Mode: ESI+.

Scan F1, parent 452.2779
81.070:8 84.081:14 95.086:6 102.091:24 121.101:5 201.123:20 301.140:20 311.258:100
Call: LPE 16:1, C21H42NO7P, [M+H]+; lysophosphatidylethanolamine by its class-specific fragments. Elutes at 687 s.
Annotated peaks: 81.070 = C6H9+; 84.081 = C5H10N+; 95.086 = C7H11+; 102.091 = C5H12NO+; 121.101 = C9H13+; 301.140 = C11H26O7P+ (loss of C10H17N); 311.258 = C19H35O3+ (loss of C2H8NO4P)

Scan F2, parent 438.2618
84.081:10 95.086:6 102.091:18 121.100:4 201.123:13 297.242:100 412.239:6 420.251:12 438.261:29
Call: Fragments are those of a lysophosphatidylethanolamine. Mass fits LPE 15:1, C20H40NO7P, as [M+H]+. Double-bond position and branching are not determined. Elutes at 669 s.
Annotated peaks: 84.081 = C5H10N+; 95.086 = C7H11+; 102.091 = C5H12NO+; 121.100 = C9H13+; 297.242 = C18H33O3+ (loss of C2H8NO4P); 420.251 = C20H39NO6P+ (loss of H2O); 438.261 = precursor

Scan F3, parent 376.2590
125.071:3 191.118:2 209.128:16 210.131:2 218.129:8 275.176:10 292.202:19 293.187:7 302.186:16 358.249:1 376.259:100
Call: Composition C21H34N3O3+; not identified further. Likely class: Benzene and substituted derivatives. Confidence 0.94. Elutes at 632 s.
Annotated peaks: 125.071 = C6H9N2O+; 191.118 = C11H15N2O+ (loss of C10H19NO2); 209.128 = C11H17N2O2+ (loss of C10H17NO); 218.129 = C12H16N3O+ (loss of C9H18O2); 275.176 = C16H23N2O2+ (loss of C5H11NO); 292.202 = C16H26N3O2+ (loss of C5H8O); 293.187 = C16H25N2O3+ (loss of C5H9N); 302.186 = C17H24N3O2+ (loss of C4H10O); 358.249 = C21H32N3O2+ (loss of H2O); 376.259 = precursor

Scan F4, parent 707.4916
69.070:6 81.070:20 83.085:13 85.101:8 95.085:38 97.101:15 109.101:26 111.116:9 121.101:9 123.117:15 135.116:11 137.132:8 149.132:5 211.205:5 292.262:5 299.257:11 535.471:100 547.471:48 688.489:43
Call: Ion C37H72O10P+, likely [M+H]+ of C37H71O10P; structure open. Likely class: Glycerophospholipids. Confidence 0.96. Elutes at 1077 s.
Annotated peaks: 69.070 = C5H9+; 81.070 = C6H9+; 83.085 = C6H11+; 85.101 = C6H13+; 95.085 = C7H11+; 97.101 = C7H13+; 109.101 = C8H13+; 111.116 = C8H15+; 121.101 = C9H13+; 123.117 = C9H15+; 135.116 = C10H15+; 137.132 = C10H17+; 149.132 = C11H17+; 211.205 = C14H27O+; 299.257 = C18H35O3+; 535.471 = C34H63O4+ (loss of C3H9O6P); 547.471 = C35H63O4+ (loss of C2H9O6P)

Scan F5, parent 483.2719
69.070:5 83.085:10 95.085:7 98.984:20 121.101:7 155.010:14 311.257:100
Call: Ion C22H44O9P+, likely [M+H]+ of C22H43O9P; structure open. Confidence 0.97. Elutes at 701 s.
Annotated peaks: 69.070 = C5H9+; 83.085 = C6H11+; 95.085 = C7H11+; 98.984 = H4O4P+; 121.101 = C9H13+; 155.010 = C3H8O5P+; 311.257 = C19H35O3+ (loss of C3H9O6P)

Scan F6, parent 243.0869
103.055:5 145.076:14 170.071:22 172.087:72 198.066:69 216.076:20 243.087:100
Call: Neutral formula C12H10N4O2 ([M+H]+); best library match lumichrome, SMILES c12nc3cc(C)c(C)cc3nc1c(=O)[nH]c(=O)[nH]2. Isomers are not excluded. (Organoheterocyclic compounds / Pteridines and derivatives). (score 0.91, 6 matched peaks). Elutes at 380 s.
Annotated peaks: 103.055 = C8H7+ (loss of C4H4N4O2); 145.076 = C9H9N2+ (loss of C3H2N2O2); 170.071 = C10H8N3+ (loss of C2H3NO2); 172.087 = C10H10N3+ (loss of C2HNO2); 198.066 = C11H8N3O+ (loss of CH3NO); 216.076 = C11H10N3O2+ (loss of HCN); 243.087 = precursor

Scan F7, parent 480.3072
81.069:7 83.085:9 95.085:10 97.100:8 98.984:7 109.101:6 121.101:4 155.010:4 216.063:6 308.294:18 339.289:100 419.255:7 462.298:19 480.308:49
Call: lysophosphatidylethanolamine; LPE 18:1; C23H46NO7P; [M+H]+. Elutes at 776 s.
Annotated peaks: 81.069 = C6H9+; 83.085 = C6H11+; 95.085 = C7H11+; 97.100 = C7H13+; 98.984 = H4O4P+; 109.101 = C8H13+; 121.101 = C9H13+; 155.010 = C3H8O5P+; 216.063 = C5H15NO6P+; 308.294 = C20H38NO+ (loss of C3H9O6P); 339.289 = C21H39O3+ (loss of C2H8NO4P); 419.255 = C21H40O6P+ (loss of C2H7NO); 462.298 = C23H45NO6P+ (loss of H2O); 480.308 = precursor

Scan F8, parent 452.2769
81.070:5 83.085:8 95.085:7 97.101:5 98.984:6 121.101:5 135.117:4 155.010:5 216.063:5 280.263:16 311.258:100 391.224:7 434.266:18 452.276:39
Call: Fragments are those of a lysophosphatidylethanolamine. Mass fits LPE 16:1, C21H42NO7P, as [M+H]+. Elutes at 711 s.
Annotated peaks: 81.070 = C6H9+; 83.085 = C6H11+; 95.085 = C7H11+; 97.101 = C7H13+; 98.984 = H4O4P+; 121.101 = C9H13+; 135.117 = C10H15+; 155.010 = C3H8O5P+; 216.063 = C5H15NO6P+; 280.263 = C18H34NO+ (loss of C3H9O6P); 311.258 = C19H35O3+ (loss of C2H8NO4P); 391.224 = C19H36O6P+ (loss of C2H7NO); 434.266 = C21H41NO6P+ (loss of H2O); 452.276 = precursor

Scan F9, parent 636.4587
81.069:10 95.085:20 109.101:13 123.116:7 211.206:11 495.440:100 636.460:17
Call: Level 3: PE 28:0 | C33H66NO8P | [M+H]+. Elutes at 1290 s.
Annotated peaks: 81.069 = C6H9+; 95.085 = C7H11+; 109.101 = C8H13+; 123.116 = C9H15+; 211.206 = C14H27O+; 495.440 = C31H59O4+ (loss of C2H8NO4P); 636.460 = precursor

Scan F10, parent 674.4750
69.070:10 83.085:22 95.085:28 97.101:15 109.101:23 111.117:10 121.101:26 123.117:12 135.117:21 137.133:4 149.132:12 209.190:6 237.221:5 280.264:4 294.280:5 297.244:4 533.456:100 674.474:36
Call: Level 3: PE 31:2 | C36H68NO8P | [M+H]+. Sum composition; the individual chains are not resolved. Elutes at 1205 s.
Annotated peaks: 69.070 = C5H9+; 83.085 = C6H11+; 95.085 = C7H11+; 97.101 = C7H13+; 109.101 = C8H13+; 111.117 = C8H15+; 121.101 = C9H13+; 123.117 = C9H15+; 135.117 = C10H15+; 137.133 = C10H17+; 149.132 = C11H17+; 209.190 = C14H25O+; 237.221 = C16H29O+; 280.264 = C18H34NO+; 294.280 = C19H36NO+; 297.244 = C18H33O3+; 533.456 = C34H61O4+ (loss of C2H8NO4P); 674.474 = precursor

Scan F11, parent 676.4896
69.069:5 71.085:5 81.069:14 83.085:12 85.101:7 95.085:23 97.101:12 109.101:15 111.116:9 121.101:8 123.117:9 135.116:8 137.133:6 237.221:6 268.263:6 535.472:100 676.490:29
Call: Level 3: PE 31:1 | C36H70NO8P | [M+H]+. Elutes at 1422 s.
Annotated peaks: 69.069 = C5H9+; 71.085 = C5H11+; 81.069 = C6H9+; 83.085 = C6H11+; 85.101 = C6H13+; 95.085 = C7H11+; 97.101 = C7H13+; 109.101 = C8H13+; 111.116 = C8H15+; 121.101 = C9H13+; 123.117 = C9H15+; 135.116 = C10H15+; 137.133 = C10H17+; 237.221 = C16H29O+; 268.263 = C17H34NO+; 535.472 = C34H63O4+ (loss of C2H8NO4P); 676.490 = precursor

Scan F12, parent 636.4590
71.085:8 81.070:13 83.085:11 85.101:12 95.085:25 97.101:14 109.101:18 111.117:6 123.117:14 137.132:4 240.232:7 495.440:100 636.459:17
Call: phosphatidylethanolamine; PE 28:0; C33H66NO8P; [M+H]+. Elutes at 1215 s.
Annotated peaks: 71.085 = C5H11+; 81.070 = C6H9+; 83.085 = C6H11+; 85.101 = C6H13+; 95.085 = C7H11+; 97.101 = C7H13+; 109.101 = C8H13+; 111.117 = C8H15+; 123.117 = C9H15+; 137.132 = C10H17+; 240.232 = C15H30NO+; 495.440 = C31H59O4+ (loss of C2H8NO4P); 636.459 = precursor

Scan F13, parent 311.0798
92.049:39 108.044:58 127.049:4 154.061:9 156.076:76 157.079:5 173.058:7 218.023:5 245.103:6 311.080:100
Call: C12H14N4O4S, seen as [M+H]+. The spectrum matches Sulfadimethoxine, COc1cc(NS(=O)(=O)c2ccc(N)cc2)nc(OC)n1 (MSI level 2). Class: Benzenoids / Benzene and substituted derivatives. Elutes at 424 s.
Annotated peaks: 92.049 = C6H6N+; 108.044 = C6H6NO+; 127.049 = C5H7N2O2+ (loss of C7H8N2O2S); 154.061 = C6H8N3O2+ (loss of C6H7NO2S); 156.076 = C6H10N3O2+ (loss of C6H5NO2S); 218.023 = C6H8N3O4S+ (loss of C6H7N); 245.103 = C12H13N4O2+ (loss of H2O2S); 311.080 = precursor

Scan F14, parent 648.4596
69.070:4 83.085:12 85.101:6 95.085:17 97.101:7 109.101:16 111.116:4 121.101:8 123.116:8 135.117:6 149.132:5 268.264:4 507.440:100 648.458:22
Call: Lipid: PE 29:1 (C34H66NO8P, [M+H]+). Elutes at 1196 s.
Annotated peaks: 69.070 = C5H9+; 83.085 = C6H11+; 85.101 = C6H13+; 95.085 = C7H11+; 97.101 = C7H13+; 109.101 = C8H13+; 111.116 = C8H15+; 121.101 = C9H13+; 123.116 = C9H15+; 135.117 = C10H15+; 149.132 = C11H17+; 268.264 = C17H34NO+; 507.440 = C32H59O4+ (loss of C2H8NO4P); 648.458 = precursor

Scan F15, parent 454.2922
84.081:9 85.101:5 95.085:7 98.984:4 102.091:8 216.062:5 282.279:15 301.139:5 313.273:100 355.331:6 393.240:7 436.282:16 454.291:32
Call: LPE 16:0, C21H44NO7P, [M+H]+; lysophosphatidylethanolamine by its class-specific fragments. Branching and the place of the chain on the backbone are not determined. Elutes at 764 s.
Annotated peaks: 84.081 = C5H10N+; 85.101 = C6H13+; 95.085 = C7H11+; 98.984 = H4O4P+; 102.091 = C5H12NO+; 216.062 = C5H15NO6P+; 282.279 = C18H36NO+ (loss of C3H9O6P); 313.273 = C19H37O3+ (loss of C2H8NO4P); 393.240 = C19H38O6P+ (loss of C2H7NO); 436.282 = C21H43NO6P+ (loss of H2O); 454.291 = precursor

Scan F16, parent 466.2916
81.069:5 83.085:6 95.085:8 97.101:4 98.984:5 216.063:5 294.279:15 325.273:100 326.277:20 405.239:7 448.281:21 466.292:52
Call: Lipid: LPE 17:1 (C22H44NO7P, [M+H]+). Elutes at 736 s.
Annotated peaks: 81.069 = C6H9+; 83.085 = C6H11+; 95.085 = C7H11+; 97.101 = C7H13+; 98.984 = H4O4P+; 216.063 = C5H15NO6P+; 294.279 = C19H36NO+ (loss of C3H9O6P); 325.273 = C20H37O3+ (loss of C2H8NO4P); 405.239 = C20H38O6P+ (loss of C2H7NO); 448.281 = C22H43NO6P+ (loss of H2O); 466.292 = precursor

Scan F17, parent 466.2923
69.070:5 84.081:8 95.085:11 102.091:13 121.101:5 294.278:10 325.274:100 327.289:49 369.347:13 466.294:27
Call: Level 3: LPE 17:1 | C22H44NO7P | [M+H]+. The chain is known only by its carbons and double bonds. Elutes at 783 s.
Annotated peaks: 69.070 = C5H9+; 84.081 = C5H10N+; 95.085 = C7H11+; 102.091 = C5H12NO+; 121.101 = C9H13+; 294.278 = C19H36NO+ (loss of C3H9O6P); 325.274 = C20H37O3+ (loss of C2H8NO4P); 327.289 = C20H39O3+ (loss of C2H6NO4P); 466.294 = precursor

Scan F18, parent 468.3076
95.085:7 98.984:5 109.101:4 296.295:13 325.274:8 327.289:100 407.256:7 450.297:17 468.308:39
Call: lysophosphatidylethanolamine; LPE 17:0; C22H46NO7P; [M+H]+. The spectrum gives chain length, not branching or attachment site. Elutes at 786 s.
Annotated peaks: 95.085 = C7H11+; 98.984 = H4O4P+; 109.101 = C8H13+; 296.295 = C19H38NO+ (loss of C3H9O6P); 325.274 = C20H37O3+ (loss of C2H10NO4P); 327.289 = C20H39O3+ (loss of C2H8NO4P); 407.256 = C20H40O6P+ (loss of C2H7NO); 450.297 = C22H45NO6P+ (loss of H2O); 468.308 = precursor

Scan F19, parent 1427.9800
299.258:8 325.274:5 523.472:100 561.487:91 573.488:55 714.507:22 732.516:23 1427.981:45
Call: Unknown. Elutes at 1084 s.

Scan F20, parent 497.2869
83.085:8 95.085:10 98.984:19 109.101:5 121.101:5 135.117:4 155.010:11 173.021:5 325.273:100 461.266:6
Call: Ion C23H46O9P+, likely [M+H]+ of C23H45O9P; structure open. Likely class: Glycerophospholipids. Confidence 0.98. Elutes at 722 s.
Annotated peaks: 83.085 = C6H11+; 95.085 = C7H11+; 98.984 = H4O4P+; 109.101 = C8H13+; 121.101 = C9H13+; 135.117 = C10H15+; 155.010 = C3H8O5P+; 173.021 = C3H10O6P+; 325.273 = C20H37O3+ (loss of C3H9O6P); 461.266 = C23H42O7P+ (loss of 2 H2O)

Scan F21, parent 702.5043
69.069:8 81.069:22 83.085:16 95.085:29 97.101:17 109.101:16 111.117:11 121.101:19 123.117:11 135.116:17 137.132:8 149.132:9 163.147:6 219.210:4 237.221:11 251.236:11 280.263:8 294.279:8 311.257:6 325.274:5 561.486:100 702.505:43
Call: Fragments are those of a phosphatidylethanolamine. Mass fits PE 33:2, C38H72NO8P, as [M+H]+. Sum composition; the individual chains are not resolved. Elutes at 1420 s.
Annotated peaks: 69.069 = C5H9+; 81.069 = C6H9+; 83.085 = C6H11+; 95.085 = C7H11+; 97.101 = C7H13+; 109.101 = C8H13+; 111.117 = C8H15+; 121.101 = C9H13+; 123.117 = C9H15+; 135.116 = C10H15+; 137.132 = C10H17+; 149.132 = C11H17+; 163.147 = C12H19+; 219.210 = C16H27+; 237.221 = C16H29O+; 251.236 = C17H31O+; 280.263 = C18H34NO+; 294.279 = C19H36NO+; 311.257 = C19H35O3+; 325.274 = C20H37O3+; 561.486 = C36H65O4+ (loss of C2H8NO4P); 702.505 = precursor

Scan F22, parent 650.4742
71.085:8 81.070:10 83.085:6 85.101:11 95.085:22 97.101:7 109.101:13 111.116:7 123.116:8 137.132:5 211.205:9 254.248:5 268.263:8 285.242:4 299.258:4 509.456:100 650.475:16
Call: Fragments are those of a phosphatidylethanolamine. Mass fits PE 29:0, C34H68NO8P, as [M+H]+. Elutes at 1416 s.
Annotated peaks: 71.085 = C5H11+; 81.070 = C6H9+; 83.085 = C6H11+; 85.101 = C6H13+; 95.085 = C7H11+; 97.101 = C7H13+; 109.101 = C8H13+; 111.116 = C8H15+; 123.116 = C9H15+; 137.132 = C10H17+; 211.205 = C14H27O+; 254.248 = C16H32NO+; 268.263 = C17H34NO+; 285.242 = C17H33O3+; 299.258 = C18H35O3+; 509.456 = C32H61O4+ (loss of C2H8NO4P); 650.475 = precursor

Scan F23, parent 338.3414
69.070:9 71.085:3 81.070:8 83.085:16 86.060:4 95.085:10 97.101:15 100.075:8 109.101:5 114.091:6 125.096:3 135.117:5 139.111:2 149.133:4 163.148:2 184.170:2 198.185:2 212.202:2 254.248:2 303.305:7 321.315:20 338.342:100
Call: [M+H]+ of C22H43NO. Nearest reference: FA 22:1 amide; the fit is partial. The chain is known only by its carbons and double bonds. Belongs to fatty acid amide. Elutes at 1131 s.
Annotated peaks: 69.070 = C5H9+; 71.085 = C5H11+; 81.070 = C6H9+; 83.085 = C6H11+; 86.060 = C4H8NO+; 95.085 = C7H11+; 97.101 = C7H13+; 100.075 = C5H10NO+; 109.101 = C8H13+; 114.091 = C6H12NO+; 125.096 = C8H13O+; 135.117 = C10H15+; 139.111 = C9H15O+ (loss of C13H29N); 149.133 = C11H17+ (loss of C11H27NO); 163.148 = C12H19+ (loss of C10H25NO); 184.170 = C11H22NO+ (loss of C11H22); 198.185 = C12H24NO+ (loss of C10H20); 212.202 = C13H26NO+ (loss of C9H18); 254.248 = C16H32NO+ (loss of C6H12); 303.305 = C22H39+ (loss of H2O + NH3); 321.315 = C22H41O+ (loss of NH3); 338.342 = precursor

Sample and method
Source: Pleionea
Instrument: impact II
Study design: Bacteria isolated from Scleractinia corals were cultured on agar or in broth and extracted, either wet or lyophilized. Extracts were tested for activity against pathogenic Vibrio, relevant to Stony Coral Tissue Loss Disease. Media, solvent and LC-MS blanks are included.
Run details: strain: CnH1-48; medium: agar; extract: Lyophilized
Dataset: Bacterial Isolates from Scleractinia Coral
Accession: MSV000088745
